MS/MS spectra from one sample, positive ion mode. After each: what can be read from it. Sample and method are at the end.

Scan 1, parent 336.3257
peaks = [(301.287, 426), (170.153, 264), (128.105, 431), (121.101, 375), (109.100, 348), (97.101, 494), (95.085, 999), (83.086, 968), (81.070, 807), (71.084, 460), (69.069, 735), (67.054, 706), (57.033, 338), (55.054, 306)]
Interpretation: Composition C22H42NO+; not identified further. (p = 0.99). Elutes at 314 s.
Peak assignments: 301.287 = C22H37+ loss of H2O + NH3; 121.101 = C9H13+; 97.101 = C7H13+; 95.085 = C7H11+; 83.086 = C6H11+; 81.070 = C6H9+; 69.069 = C5H9+; 67.054 = C5H7+; 57.033 = C3H5O+; 55.054 = C4H7+

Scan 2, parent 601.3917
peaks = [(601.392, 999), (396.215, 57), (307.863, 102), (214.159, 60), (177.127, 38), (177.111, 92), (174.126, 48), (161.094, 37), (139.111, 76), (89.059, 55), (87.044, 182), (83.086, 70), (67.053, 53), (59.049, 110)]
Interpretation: Likely formula C30H58O10 ([M+Na]+, ion C30H58NaO10+). Another ion of the same compound would help confirm this. (p = 0.91). Elutes at 369 s.
Peak assignments: 601.392 = C30H58NaO10+ precursor; 177.127 = C12H17O+; 161.094 = C9H14NaO+; 139.111 = C9H15O+; 87.044 = C4H7O2+; 83.086 = C6H11+; 67.053 = C5H7+; 59.049 = C3H7O+

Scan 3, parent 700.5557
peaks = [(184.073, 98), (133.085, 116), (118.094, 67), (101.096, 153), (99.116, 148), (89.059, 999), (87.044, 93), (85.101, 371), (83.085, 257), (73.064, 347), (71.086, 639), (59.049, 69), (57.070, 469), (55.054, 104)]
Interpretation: Likely formula C36H74O11 ([M+NH4]+, ion C36H78NO11+). Class: Organooxygen compounds. (p = 0.96). Elutes at 453 s.
Structure candidates for C36H74O11 [M+NH4]+, most likely first: CCCCCCCCCCCCCCCCOCCOCCOCCOCCOCCOCCOCCOCCOCCOCCO 0.51; something else 0.49
Peak assignments: 133.085 = C6H13O3+; 101.096 = C6H13O+; 99.116 = C7H15+; 89.059 = C4H9O2+; 87.044 = C4H7O2+; 85.101 = C6H13+; 83.085 = C6H11+; 73.064 = C4H9O+; 71.086 = C5H11+; 59.049 = C3H7O+; 57.070 = C4H9+; 55.054 = C4H7+

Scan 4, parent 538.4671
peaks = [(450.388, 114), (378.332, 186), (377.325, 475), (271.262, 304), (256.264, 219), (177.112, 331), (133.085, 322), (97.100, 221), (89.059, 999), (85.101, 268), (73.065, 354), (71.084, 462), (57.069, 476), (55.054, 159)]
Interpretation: Composition C29H64NO7+; not identified further. Class: Organooxygen compounds. (p = 0.98). Elutes at 490 s.
Peak assignments: 377.325 = C21H45O5+; 271.262 = C17H35O2+; 256.264 = C16H34NO+; 97.100 = C7H13+; 85.101 = C6H13+; 73.065 = C4H9O+; 57.069 = C4H9+; 55.054 = C4H7+

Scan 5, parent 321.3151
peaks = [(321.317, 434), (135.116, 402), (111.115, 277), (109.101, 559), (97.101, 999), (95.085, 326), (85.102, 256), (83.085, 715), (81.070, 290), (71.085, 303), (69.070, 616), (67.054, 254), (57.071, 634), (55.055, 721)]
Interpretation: Composition C22H41O+; not identified further. Class: Fatty Acyls. May be an in-source fragment. (p = 1.00). Elutes at 527 s.
Peak assignments: 321.317 = C22H41O+ precursor; 135.116 = C10H15+; 109.101 = C8H13+; 97.101 = C7H13+; 95.085 = C7H11+; 85.102 = C6H13+; 83.085 = C6H11+; 81.070 = C6H9+; 71.085 = C5H11+; 69.070 = C5H9+; 67.054 = C5H7+; 57.071 = C4H9+; 55.055 = C4H7+

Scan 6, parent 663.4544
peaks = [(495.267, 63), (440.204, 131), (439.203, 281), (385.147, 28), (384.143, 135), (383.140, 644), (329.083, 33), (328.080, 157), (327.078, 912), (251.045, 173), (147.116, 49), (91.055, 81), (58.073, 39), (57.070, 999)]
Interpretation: Likely formula C42H63O4P ([M+H]+, ion C42H64O4P+). Class: Organic phosphoric acids and derivatives. (p = 0.96). Elutes at 720 s.
Structure candidates for C42H63O4P [M+H]+, most likely first: Tris(2,4-di-tert-butylphenyl)phosphate, CC(C)(C)c1ccc(OP(=O)(Oc2ccc(C(C)(C)C)cc2C(C)(C)C)Oc2ccc(C(C)(C)C)cc2C(C)(C)C)c(C(C)(C)C)c1 0.47; tris[2-(2,4,4-trimethylpentan-2-yl)phenyl] phosphate, CC(C)(C)CC(C)(C)c1ccccc1OP(=O)(Oc1ccccc1C(C)(C)CC(C)(C)C)Oc1ccccc1C(C)(C)CC(C)(C)C 0.05; something else 0.48
Peak assignments: 495.267 = C30H40O4P+; 439.203 = C26H32O4P+; 383.140 = C22H24O4P+; 327.078 = C18H16O4P+; 91.055 = C7H7+; 57.070 = C4H9+

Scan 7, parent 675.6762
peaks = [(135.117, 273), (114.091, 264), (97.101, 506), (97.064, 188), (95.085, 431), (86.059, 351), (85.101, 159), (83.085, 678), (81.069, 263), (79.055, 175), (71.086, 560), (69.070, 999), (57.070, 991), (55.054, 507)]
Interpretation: Composition C44H87N2O2+; not identified further. (p = 1.00). Elutes at 529 s.
Peak assignments: 135.117 = C10H15+; 114.091 = C6H12NO+; 97.101 = C7H13+; 97.064 = C6H9O+; 95.085 = C7H11+; 86.059 = C4H8NO+; 85.101 = C6H13+; 83.085 = C6H11+; 81.069 = C6H9+; 79.055 = C6H7+; 71.086 = C5H11+; 69.070 = C5H9+; 57.070 = C4H9+; 55.054 = C4H7+

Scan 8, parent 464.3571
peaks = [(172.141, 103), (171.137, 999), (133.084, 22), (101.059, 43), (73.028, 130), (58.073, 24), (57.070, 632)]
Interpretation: Best structure, with high confidence: Tetraethylene glycol di(2-ethylhexanoate), CCCCC(CC)C(=O)OCCOCCOCCOCCOC(=O)C(CC)CCCC (C24H46O7, [M+NH4]+). (p = 0.90). Elutes at 395 s.
Structure candidates for C24H46O7 [M+NH4]+, most likely first: Tetraethylene glycol di(2-ethylhexanoate), CCCCC(CC)C(=O)OCCOCCOCCOCCOC(=O)C(CC)CCCC 0.90; something else 0.10
Peak assignments: 171.137 = C10H19O2+ from *CCOC(=O)C(CC)CCCC; 73.028 = C3H5O2+; 57.070 = C4H9+ from *CCCC

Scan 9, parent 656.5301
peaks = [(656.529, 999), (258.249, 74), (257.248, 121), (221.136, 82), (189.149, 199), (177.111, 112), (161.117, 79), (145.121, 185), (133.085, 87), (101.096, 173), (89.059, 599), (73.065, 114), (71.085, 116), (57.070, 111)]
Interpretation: Likely formula C34H70O10 ([M+NH4]+, ion C34H74NO10+). Class: Organooxygen compounds. (p = 0.91). Elutes at 459 s.
Structure candidates for C34H70O10 [M+NH4]+, most likely first: CCCCCCCCCCCCOCCOCCOCCOCCOCCOCCOCCOCCOCCOCCCC 0.30; something else 0.70
Peak assignments: 656.529 = C34H74NO10+ precursor; 257.248 = C16H33O2+; 189.149 = C10H21O3+; 161.117 = C8H17O3+; 145.121 = C8H17O2+; 101.096 = C6H13O+; 73.065 = C4H9O+; 71.085 = C5H11+; 57.070 = C4H9+

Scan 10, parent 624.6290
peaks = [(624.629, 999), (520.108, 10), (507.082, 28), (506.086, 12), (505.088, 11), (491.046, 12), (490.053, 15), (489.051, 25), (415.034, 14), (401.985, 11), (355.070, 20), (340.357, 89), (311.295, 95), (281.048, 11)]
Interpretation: No confident match or formula. Elutes at 662 s.

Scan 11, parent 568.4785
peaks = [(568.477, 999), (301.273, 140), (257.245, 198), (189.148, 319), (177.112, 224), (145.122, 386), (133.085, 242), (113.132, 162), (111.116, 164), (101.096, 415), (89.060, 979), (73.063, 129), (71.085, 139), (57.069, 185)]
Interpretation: Composition C30H66NO8+; not identified further. (p = 1.00). Elutes at 476 s.
Peak assignments: 568.477 = C30H66NO8+ precursor; 301.273 = C18H37O3+; 189.148 = C10H21O3+; 145.122 = C8H17O2+; 113.132 = C8H17+; 111.116 = C8H15+; 101.096 = C6H13O+; 71.085 = C5H11+; 57.069 = C4H9+

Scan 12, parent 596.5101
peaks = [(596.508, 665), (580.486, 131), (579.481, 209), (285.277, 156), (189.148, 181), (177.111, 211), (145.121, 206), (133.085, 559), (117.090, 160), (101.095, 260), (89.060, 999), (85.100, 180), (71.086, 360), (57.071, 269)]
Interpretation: Likely formula C32H66O8 ([M+NH4]+, ion C32H70NO8+). Class: Organooxygen compounds. (p = 0.94). Elutes at 545 s.
Structure candidates for C32H66O8 [M+NH4]+, most likely first: CCCCCCCCCCCCCCCCCCOCCOCCOCCOCCOCCOCCOCCO 0.51; something else 0.49
Peak assignments: 596.508 = C32H70NO8+ precursor; 579.481 = C32H67O8+ loss of NH3; 285.277 = C18H37O2+; 189.148 = C10H21O3+; 117.090 = C6H13O2+; 101.095 = C6H13O+; 85.100 = C6H13+; 71.086 = C5H11+; 57.071 = C4H9+

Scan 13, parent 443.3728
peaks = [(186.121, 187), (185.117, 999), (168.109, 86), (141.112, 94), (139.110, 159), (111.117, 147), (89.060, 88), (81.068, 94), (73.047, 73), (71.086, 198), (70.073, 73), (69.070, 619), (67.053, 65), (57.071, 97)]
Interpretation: Likely formula C26H50O5 ([M+H]+, ion C26H51O5+). (p = 0.93). Elutes at 497 s.
Peak assignments: 185.117 = C10H17O3+; 111.117 = C8H15+; 71.086 = C5H11+; 69.070 = C5H9+; 57.071 = C4H9+

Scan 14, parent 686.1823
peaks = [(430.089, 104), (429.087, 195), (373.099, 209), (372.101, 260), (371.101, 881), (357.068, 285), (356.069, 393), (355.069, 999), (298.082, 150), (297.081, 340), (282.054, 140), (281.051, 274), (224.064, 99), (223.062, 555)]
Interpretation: Unknown. Elutes at 624 s.

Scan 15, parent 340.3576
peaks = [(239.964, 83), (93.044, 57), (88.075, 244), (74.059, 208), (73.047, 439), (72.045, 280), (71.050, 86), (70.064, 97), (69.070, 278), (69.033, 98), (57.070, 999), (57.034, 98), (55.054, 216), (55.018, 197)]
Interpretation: Likely formula C22H45NO ([M+H]+, ion C22H46NO+). (p = 0.90). Elutes at 587 s.
Structure candidates for C22H45NO [M+H]+, most likely first: Docosanamide, CCCCCCCCCCCCCCCCCCCCCC(N)=O 0.46; something else 0.54
Peak assignments: 72.045 = C3H6NO+; 70.064 = C4H8N+; 69.070 = C5H9+; 69.033 = C4H5O+; 57.070 = C4H9+; 57.034 = C3H5O+; 55.054 = C4H7+; 55.018 = C3H3O+

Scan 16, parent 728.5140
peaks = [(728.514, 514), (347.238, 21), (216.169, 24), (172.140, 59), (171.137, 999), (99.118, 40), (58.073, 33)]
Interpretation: Likely formula C36H70O13 ([M+NH4]+, ion C36H74NO13+). (p = 0.96). Elutes at 344 s.
Structure candidates for C36H70O13 [M+NH4]+, most likely first: CCCCCCCC(=O)OCCOCCOCCOCCOCCOCCOCCOCCOCCOCCOC(=O)CCCCCCC 0.45; CCCCCCCC(=O)OCCOCCOCCOCCOCCOCCOCCOCCOCCOCCOC(=O)C(CC)CCCC 0.15; CCCCC(CC)C(=O)OCCOCCOCCOCCOCCOCCOCCOCCOCCOCCOC(=O)C(CC)CCCC 0.04; something else 0.36
Peak assignments: 728.514 = C36H74NO13+ precursor; 171.137 = C10H19O2+

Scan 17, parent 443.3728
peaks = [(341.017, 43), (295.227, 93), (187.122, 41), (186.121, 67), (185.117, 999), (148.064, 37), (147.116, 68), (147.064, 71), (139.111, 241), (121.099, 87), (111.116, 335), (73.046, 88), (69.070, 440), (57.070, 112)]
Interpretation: Likely formula C26H50O5 ([M+H]+, ion C26H51O5+). Class: Fatty Acyls. (p = 0.94). Elutes at 467 s.
Peak assignments: 185.117 = C10H17O3+; 147.116 = C11H15+; 139.111 = C9H15O+; 111.116 = C8H15+; 69.070 = C5H9+; 57.070 = C4H9+

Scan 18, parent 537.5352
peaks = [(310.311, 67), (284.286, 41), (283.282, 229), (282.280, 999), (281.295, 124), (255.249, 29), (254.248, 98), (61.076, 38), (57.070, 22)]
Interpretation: Likely formula C34H68N2O2 ([M+H]+, ion C34H69N2O2+). (p = 0.98). Elutes at 782 s.
Structure candidates for C34H68N2O2 [M+H]+, most likely first: N-[2-(hexadecanoylamino)ethyl]hexadecanamide, CCCCCCCCCCCCCCCC(=O)NCCNC(=O)CCCCCCCCCCCCCCC 0.50; something else 0.50
Peak assignments: 310.311 = C20H40NO+; 282.280 = C18H36NO+; 281.295 = C18H37N2+; 254.248 = C16H32NO+

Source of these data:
Acquired on: 6545 Q-TOF LC/MS
Sample: method: Agilent 6545 Q-TOF LC/MS; run type: blank
Project: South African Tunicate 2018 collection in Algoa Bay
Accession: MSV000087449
